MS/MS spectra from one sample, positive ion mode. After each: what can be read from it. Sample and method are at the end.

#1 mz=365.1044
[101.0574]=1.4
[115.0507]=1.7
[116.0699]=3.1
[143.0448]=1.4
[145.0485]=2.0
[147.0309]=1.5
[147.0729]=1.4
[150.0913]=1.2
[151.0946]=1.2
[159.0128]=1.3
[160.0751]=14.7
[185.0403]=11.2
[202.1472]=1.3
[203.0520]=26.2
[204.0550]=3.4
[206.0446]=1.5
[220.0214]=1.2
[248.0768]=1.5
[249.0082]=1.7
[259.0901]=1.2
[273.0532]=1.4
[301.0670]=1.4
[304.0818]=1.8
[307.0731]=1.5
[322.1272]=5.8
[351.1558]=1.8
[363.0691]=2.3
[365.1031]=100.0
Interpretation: Ion formula C12H22NaO11+; adduct and structure open. (p = 0.97). Observed at 0.3 min.
Assigned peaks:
145.0485 = C6H9O4+
159.0128 = C2H7O8+
185.0403 = C6H10NaO5+
203.0520 = C6H12NaO6+
365.1031 = precursor

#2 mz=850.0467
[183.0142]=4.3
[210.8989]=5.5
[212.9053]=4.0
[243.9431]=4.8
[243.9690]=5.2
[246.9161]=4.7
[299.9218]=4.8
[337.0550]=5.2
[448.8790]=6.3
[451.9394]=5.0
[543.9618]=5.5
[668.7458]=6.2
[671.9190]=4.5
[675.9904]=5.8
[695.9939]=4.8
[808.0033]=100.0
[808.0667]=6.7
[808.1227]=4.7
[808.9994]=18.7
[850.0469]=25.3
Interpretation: Unassigned. Observed at 1.0 min.

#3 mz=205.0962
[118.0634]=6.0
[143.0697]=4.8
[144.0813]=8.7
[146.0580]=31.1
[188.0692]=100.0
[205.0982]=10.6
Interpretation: Level 2: Tryptophan | C11H12N2O2 | [M+H]+ | c1(CC(N)C(=O)O)c[nH]c2ccccc12 Could also be O=C(O)CNCc1c[nH]c2ccccc12. Observed at 1.2 min.
Assigned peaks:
188.0692 = C11H10NO2+
205.0982 = precursor

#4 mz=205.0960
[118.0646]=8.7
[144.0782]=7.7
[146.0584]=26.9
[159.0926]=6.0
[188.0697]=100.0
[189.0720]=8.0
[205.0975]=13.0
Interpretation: C11H12N2O2, seen as [M+H]+. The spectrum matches Tryptophan, NC(Cc1c[nH]c2ccccc12)C(=O)O (MSI level 2). The isomer O=C(O)CNCc1c[nH]c2ccccc12 fits about as well. Observed at 1.2 min.
Assigned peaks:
118.0646 = C8H8N+
188.0697 = C11H10NO2+
205.0975 = precursor

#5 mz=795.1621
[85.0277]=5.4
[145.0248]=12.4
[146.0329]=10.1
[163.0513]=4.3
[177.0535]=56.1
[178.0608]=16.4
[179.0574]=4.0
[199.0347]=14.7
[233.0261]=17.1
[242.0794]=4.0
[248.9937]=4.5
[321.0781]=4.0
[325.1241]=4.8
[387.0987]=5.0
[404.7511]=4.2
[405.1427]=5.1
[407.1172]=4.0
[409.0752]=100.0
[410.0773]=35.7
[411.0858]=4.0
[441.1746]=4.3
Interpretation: Ion formula C32H36NaO22+; adduct and structure open. (p = 0.97). Observed at 1.5 min.
Assigned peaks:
85.0277 = C4H5O2+
145.0248 = C7H6NaO2+
146.0329 = C7H7NaO2+•
177.0535 = C10H9O3+
178.0608 = C10H10O3+•
199.0347 = C10H8NaO3+
233.0261 = C6H10NaO8+
321.0781 = C10H18NaO10+
325.1241 = C14H22NaO7+
405.1427 = C26H22NaO3+
407.1172 = C16H23O12+
409.0752 = C18H17O11+
441.1746 = C21H29O10+

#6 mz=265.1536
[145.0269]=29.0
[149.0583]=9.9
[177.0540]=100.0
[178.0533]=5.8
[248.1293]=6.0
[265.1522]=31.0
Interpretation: C14H20N2O3, seen as [M+H]+. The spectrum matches Feruloylputrescine, COc1cc(C=CC(=O)NCCCCN)ccc1O (MSI level 2). Observed at 1.5 min.
Assigned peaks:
145.0269 = C9H5O2+
149.0583 = C9H9O2+ from *C=Cc1ccc(O)c(OC)c1
177.0540 = C10H9O3+ feruloyl acylium
265.1522 = precursor

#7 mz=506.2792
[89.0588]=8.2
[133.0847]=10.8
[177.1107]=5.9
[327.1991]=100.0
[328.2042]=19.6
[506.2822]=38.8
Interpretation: C20H44NO13+; most likely C20H40O13 as [M+NH4]+. No structure assigned. (p = 0.93). Observed at 1.5 min.
Assigned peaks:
89.0588 = C4H9O2+
133.0847 = C6H13O3+
177.1107 = C8H17O4+
327.1991 = C14H31O8+
506.2822 = precursor
Structure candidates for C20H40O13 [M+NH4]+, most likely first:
OCCOCCOCCOCCOCCOCCOCCOC1OC(CO)C(O)C(O)C1O (in silico), p=0.20
none of these, p=0.80

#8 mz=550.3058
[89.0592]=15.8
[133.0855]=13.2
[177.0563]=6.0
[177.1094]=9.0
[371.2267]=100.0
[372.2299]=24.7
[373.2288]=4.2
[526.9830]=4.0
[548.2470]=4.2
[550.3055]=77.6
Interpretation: C22H48NO14+; most likely C22H44O14 as [M+NH4]+. No structure assigned. Likely class: Organooxygen compounds. (p = 0.91). Observed at 1.7 min.
Assigned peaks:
89.0592 = C4H9O2+
133.0855 = C6H13O3+
371.2267 = C16H35O9+
550.3055 = precursor
Structure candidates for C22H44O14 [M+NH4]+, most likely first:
OCCOCCOCCOCCOCCOCCOCCOCCOC1OC(CO)C(O)C(O)C1O (in silico), p=0.20
none of these, p=0.80

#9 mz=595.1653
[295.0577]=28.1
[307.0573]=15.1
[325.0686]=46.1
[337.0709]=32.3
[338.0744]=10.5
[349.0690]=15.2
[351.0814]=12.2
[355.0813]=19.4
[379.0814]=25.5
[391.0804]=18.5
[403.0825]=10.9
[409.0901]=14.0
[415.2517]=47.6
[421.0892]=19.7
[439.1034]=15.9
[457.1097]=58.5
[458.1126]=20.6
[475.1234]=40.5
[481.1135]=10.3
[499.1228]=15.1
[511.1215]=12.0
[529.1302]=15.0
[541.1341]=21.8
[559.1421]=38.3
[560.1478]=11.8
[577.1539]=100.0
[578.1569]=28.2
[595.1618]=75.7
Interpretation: Neutral formula C27H30O15 ([M+H]+); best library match Vicenin 2, SMILES O=c1cc(-c2ccc(O)cc2)oc2c(C3OC(CO)C(O)C(O)C3O)c(O)c(C3OC(CO)C(O)C(O)C3O)c(O)c12. Observed at 1.8 min.
Assigned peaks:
295.0577 = C17H11O5+
307.0573 = C18H11O5+
325.0686 = C18H13O6+
337.0709 = C19H13O6+
355.0813 = C19H15O7+
457.1097 = C23H21O10+
475.1234 = C23H23O11+
481.1135 = C25H21O10+
499.1228 = C25H23O11+
511.1215 = C26H23O11+
529.1302 = C26H25O12+
541.1341 = C27H25O12+
559.1421 = C27H27O13+
577.1539 = C27H29O14+
595.1618 = precursor

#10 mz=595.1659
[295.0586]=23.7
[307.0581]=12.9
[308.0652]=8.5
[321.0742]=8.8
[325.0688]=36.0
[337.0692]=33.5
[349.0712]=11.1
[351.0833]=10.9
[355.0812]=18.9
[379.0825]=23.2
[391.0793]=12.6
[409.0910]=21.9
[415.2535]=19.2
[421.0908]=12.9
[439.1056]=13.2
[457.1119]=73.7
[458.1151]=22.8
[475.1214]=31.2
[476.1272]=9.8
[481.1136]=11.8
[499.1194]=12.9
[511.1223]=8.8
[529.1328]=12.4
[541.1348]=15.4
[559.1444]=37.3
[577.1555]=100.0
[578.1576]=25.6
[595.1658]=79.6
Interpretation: Neutral formula C27H30O15 ([M+H]+); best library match Vicenin 2, SMILES c1cc(O)ccc1-c1cc(=O)c2c(O)c(C3OC(CO)C(O)C(O)C3O)c(O)c(C3OC(CO)C(O)C(O)C3O)c2o1. Observed at 1.8 min.
Assigned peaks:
295.0586 = C17H11O5+
307.0581 = C18H11O5+
321.0742 = C19H13O5+
325.0688 = C18H13O6+
337.0692 = C19H13O6+
351.0833 = C20H15O6+
355.0812 = C19H15O7+
439.1056 = C16H23O14+
457.1119 = C23H21O10+
475.1214 = C23H23O11+
481.1136 = C25H21O10+
499.1194 = C25H23O11+
511.1223 = C26H23O11+
529.1328 = C26H25O12+
541.1348 = C27H25O12+
559.1444 = C27H27O13+
577.1555 = C27H29O14+
595.1658 = precursor

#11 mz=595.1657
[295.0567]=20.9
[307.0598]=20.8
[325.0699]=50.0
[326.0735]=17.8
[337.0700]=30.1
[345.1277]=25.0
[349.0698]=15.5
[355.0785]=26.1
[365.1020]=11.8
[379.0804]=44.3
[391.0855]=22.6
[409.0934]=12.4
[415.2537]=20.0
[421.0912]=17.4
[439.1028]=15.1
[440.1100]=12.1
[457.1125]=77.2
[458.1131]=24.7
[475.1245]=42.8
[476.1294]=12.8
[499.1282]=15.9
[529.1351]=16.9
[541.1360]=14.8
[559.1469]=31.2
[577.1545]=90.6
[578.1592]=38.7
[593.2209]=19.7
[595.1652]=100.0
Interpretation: Level 3: C27H30O15 | [M+H]+ | Vicenin 2 or isomer | Oc1c(C2OC(CO)C(O)C(O)C2O)c(O)c2c(=O)cc(-c3ccc(O)cc3)oc2c1C1OC(CO)C(O)C(O)C1O. Observed at 1.8 min.
Assigned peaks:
307.0598 = C18H11O5+
325.0699 = C18H13O6+
337.0700 = C19H13O6+
355.0785 = C19H15O7+
365.1020 = C21H17O6+
391.0855 = C15H19O12+
440.1100 = C23H20O9+•
457.1125 = C23H21O10+
475.1245 = C23H23O11+
529.1351 = C26H25O12+
577.1545 = C27H29O14+
595.1652 = precursor

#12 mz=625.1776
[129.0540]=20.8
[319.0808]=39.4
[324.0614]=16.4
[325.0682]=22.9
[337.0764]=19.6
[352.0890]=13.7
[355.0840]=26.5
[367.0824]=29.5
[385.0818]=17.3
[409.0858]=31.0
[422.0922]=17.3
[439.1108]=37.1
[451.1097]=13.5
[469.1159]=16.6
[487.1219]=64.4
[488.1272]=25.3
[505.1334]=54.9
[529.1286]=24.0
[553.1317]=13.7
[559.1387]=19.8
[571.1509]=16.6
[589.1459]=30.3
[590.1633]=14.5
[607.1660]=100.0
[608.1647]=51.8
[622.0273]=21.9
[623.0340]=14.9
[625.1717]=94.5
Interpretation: Ion formula C28H33O16+; adduct and structure open. (p = 1.00). Observed at 1.9 min.
Assigned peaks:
129.0540 = C6H9O3+
319.0808 = C16H15O7+
324.0614 = C18H12O6+•
325.0682 = C18H13O6+
337.0764 = C12H17O11+
355.0840 = C12H19O12+
385.0818 = C9H21O16+
469.1159 = C17H25O15+
487.1219 = C24H23O11+
505.1334 = C24H25O12+
553.1317 = C28H25O12+
590.1633 = C28H30O14+•
607.1660 = C28H31O15+
625.1717 = precursor

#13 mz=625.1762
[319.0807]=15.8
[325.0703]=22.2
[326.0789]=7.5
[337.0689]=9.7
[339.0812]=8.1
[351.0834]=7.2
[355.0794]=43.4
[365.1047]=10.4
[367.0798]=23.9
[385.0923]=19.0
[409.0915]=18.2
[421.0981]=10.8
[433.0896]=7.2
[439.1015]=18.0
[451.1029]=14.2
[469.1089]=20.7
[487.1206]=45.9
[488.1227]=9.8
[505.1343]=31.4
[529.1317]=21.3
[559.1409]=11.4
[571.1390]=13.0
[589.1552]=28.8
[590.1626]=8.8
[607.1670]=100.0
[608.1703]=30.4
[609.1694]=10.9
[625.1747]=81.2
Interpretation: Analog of Vicenin 2 (O=c1cc(-c2ccc(O)cc2)oc2c(C3OC(CO)C(O)C(O)C3O)c(O)c(C3OC(CO)C(O)C(O)C3O)c(O)c12); mass difference +30.0106, +CH2O. So [M+H]+ of C28H32O16. The formula is firmer than the structure. Observed at 1.9 min.
Assigned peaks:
325.0703 = C18H13O6+
337.0689 = C19H13O6+
351.0834 = C20H15O6+
355.0794 = C19H15O7+
365.1047 = C14H21O11+
367.0798 = C20H15O7+
385.0923 = C20H17O8+
421.0981 = C16H21O13+
487.1206 = C24H23O11+
505.1343 = C24H25O12+
529.1317 = C26H25O12+
559.1409 = C27H27O13+
589.1552 = C28H29O14+
607.1670 = C28H31O15+
625.1747 = precursor

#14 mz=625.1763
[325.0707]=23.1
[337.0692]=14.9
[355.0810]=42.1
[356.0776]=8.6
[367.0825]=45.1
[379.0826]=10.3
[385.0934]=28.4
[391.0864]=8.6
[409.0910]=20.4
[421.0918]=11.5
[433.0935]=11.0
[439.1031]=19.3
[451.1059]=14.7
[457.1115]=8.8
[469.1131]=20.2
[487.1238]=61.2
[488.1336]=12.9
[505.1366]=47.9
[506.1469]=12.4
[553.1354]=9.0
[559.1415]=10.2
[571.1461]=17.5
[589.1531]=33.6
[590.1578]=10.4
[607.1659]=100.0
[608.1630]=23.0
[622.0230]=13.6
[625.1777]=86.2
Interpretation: Ion formula C28H33O16+; adduct and structure open. (p = 1.00). Observed at 2.0 min.
Assigned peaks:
325.0707 = C18H13O6+
337.0692 = C19H13O6+
355.0810 = C19H15O7+
391.0864 = C15H19O12+
433.0935 = C17H21O13+
451.1059 = C17H23O14+
457.1115 = C23H21O10+
487.1238 = C24H23O11+
559.1415 = C27H27O13+
589.1531 = C28H29O14+
607.1659 = C28H31O15+
625.1777 = precursor

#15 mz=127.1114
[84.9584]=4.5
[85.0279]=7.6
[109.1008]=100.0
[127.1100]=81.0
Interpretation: Ion formula C8H15O+; adduct and structure open. (p = 0.99). Observed at 2.0 min.
Assigned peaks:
109.1008 = C8H13+
127.1100 = precursor

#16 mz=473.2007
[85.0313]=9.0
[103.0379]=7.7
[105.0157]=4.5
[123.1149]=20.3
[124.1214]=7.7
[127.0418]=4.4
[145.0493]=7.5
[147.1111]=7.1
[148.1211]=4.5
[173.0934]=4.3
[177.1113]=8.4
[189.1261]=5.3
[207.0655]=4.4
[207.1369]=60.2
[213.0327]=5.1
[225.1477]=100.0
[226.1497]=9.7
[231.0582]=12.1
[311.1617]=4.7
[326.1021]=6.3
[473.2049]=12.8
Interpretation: C22H33O11+; most likely C22H32O11 as [M+H]+. No structure assigned. (p = 0.90). Observed at 2.2 min.
Assigned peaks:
103.0379 = C4H7O3+
145.0493 = C6H9O4+
177.1113 = C8H17O4+
189.1261 = C13H17O+
207.0655 = C11H11O4+
207.1369 = C13H19O2+
225.1477 = C13H21O3+
311.1617 = C20H23O3+
473.2049 = precursor

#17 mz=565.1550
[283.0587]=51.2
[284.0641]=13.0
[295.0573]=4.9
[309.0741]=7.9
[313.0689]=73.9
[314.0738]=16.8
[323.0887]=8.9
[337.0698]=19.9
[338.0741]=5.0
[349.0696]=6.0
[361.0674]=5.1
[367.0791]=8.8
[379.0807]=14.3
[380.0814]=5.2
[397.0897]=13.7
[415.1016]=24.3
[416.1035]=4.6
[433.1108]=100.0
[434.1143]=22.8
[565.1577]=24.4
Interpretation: Ion formula C26H29O14+; adduct and structure open. (p = 1.00). Observed at 2.2 min.
Assigned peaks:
283.0587 = C16H11O5+
295.0573 = C17H11O5+
309.0741 = C18H13O5+
313.0689 = C17H13O6+
323.0887 = C19H15O5+
337.0698 = C19H13O6+
367.0791 = C20H15O7+
397.0897 = C21H17O8+
415.1016 = C21H19O9+
433.1108 = C21H21O10+
565.1577 = precursor

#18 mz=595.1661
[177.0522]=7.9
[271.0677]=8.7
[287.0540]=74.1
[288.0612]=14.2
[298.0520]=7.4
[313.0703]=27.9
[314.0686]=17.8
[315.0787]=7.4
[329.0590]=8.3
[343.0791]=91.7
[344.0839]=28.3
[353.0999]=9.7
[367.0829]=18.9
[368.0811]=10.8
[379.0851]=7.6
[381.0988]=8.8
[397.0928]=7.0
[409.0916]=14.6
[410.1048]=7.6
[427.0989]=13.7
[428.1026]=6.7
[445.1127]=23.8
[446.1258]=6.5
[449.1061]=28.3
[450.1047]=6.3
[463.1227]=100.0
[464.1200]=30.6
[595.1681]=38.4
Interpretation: Ion formula C27H31O15+; adduct and structure open. (p = 1.00). Observed at 2.4 min.
Assigned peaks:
287.0540 = C15H11O6+
288.0612 = C15H12O6+•
313.0703 = C17H13O6+
343.0791 = C18H15O7+
353.0999 = C20H17O6+
379.0851 = C14H19O12+
427.0989 = C22H19O9+
445.1127 = C22H21O10+
449.1061 = C21H21O11+
463.1227 = C22H23O11+
595.1681 = precursor

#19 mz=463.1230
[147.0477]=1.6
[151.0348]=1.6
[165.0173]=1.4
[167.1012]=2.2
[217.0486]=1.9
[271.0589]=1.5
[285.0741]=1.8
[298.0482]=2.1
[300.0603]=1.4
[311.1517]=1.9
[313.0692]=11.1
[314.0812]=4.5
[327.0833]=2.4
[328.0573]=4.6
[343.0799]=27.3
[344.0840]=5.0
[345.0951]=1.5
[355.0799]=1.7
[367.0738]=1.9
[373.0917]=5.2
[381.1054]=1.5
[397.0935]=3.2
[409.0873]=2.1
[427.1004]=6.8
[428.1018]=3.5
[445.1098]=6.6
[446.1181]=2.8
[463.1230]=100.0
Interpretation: Ion formula C22H23O11+; adduct and structure open. Likely class: Flavonoids. (p = 1.00). Observed at 2.5 min.
Assigned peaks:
165.0173 = C8H5O4+
217.0486 = C12H9O4+
271.0589 = C15H11O5+
285.0741 = C16H13O5+
313.0692 = C17H13O6+
327.0833 = C18H15O6+
328.0573 = C17H12O7+•
343.0799 = C18H15O7+
345.0951 = C18H17O7+
355.0799 = C19H15O7+
373.0917 = C19H17O8+
427.1004 = C22H19O9+
445.1098 = C22H21O10+
446.1181 = C22H22O10+•
463.1230 = precursor

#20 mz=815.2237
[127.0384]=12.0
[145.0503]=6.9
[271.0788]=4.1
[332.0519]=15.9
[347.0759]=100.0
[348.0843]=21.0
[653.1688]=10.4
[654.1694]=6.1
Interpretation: C35H43O22+; most likely C35H42O22 as [M+H]+. No structure assigned. (p = 0.94). Observed at 2.5 min.
Assigned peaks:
127.0384 = C6H7O3+
271.0788 = C12H15O7+
332.0519 = C16H12O8+•
347.0759 = C17H15O8+
348.0843 = C17H16O8+•
653.1688 = C29H33O17+
Structure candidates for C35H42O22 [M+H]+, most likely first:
COc1cc(-c2oc3c(OC)c(O)cc(O)c3c(=O)c2OC2OC(COC(=O)CC(C)(O)CC(=O)OC3OC(CO)C(O)C(O)C3O)C(O)C(O)C2O)ccc1O, p=0.16
none of these, p=0.84

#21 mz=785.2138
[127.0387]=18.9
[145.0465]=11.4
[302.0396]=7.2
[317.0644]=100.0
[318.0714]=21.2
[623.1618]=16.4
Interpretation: C34H41O21+; most likely C34H40O21 as [M+H]+. No structure assigned. (p = 0.94). Observed at 2.5 min.
Assigned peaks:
127.0387 = C6H7O3+
317.0644 = C16H13O7+
318.0714 = C16H14O7+•

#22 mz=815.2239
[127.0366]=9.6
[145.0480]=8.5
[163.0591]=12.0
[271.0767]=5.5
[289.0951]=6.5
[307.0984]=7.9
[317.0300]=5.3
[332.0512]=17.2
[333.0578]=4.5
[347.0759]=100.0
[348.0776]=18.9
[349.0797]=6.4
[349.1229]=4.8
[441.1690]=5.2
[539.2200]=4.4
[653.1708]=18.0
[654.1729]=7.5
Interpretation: C35H43O22+; most likely C35H42O22 as [M+H]+. No structure assigned. (p = 0.91). Observed at 2.6 min.
Assigned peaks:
145.0480 = C6H9O4+
163.0591 = C6H11O5+
332.0512 = C16H12O8+•
333.0578 = C16H13O8+
347.0759 = C17H15O8+
349.1229 = C25H17O2+
441.1690 = C28H25O5+
653.1708 = C29H33O17+
Structure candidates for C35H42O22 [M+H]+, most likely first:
COc1cc(-c2oc3c(OC)c(O)cc(O)c3c(=O)c2OC2OC(COC(=O)CC(C)(O)CC(=O)OC3OC(CO)C(O)C(O)C3O)C(O)C(O)C2O)ccc1O, p=0.16
none of these, p=0.84

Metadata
Source: Citrus sinensis
MS platform: maXis 4G
Sample: extract: ethanol (100%); material: leaf
Project: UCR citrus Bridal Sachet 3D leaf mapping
Tags: citrus, orange, HLB, greening, leaf
